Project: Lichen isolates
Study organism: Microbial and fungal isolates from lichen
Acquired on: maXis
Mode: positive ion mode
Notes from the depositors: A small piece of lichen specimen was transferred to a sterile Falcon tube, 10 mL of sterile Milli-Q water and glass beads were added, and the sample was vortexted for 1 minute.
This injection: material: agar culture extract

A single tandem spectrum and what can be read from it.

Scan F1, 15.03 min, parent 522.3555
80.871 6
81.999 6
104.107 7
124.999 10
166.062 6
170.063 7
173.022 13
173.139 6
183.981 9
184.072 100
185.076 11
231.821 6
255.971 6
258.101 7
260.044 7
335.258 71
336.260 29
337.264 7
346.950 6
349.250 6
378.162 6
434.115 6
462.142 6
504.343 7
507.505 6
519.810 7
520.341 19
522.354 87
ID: The ion is C26H53NO7P+. Likely class: Glycerophospholipids. (p = 0.93)
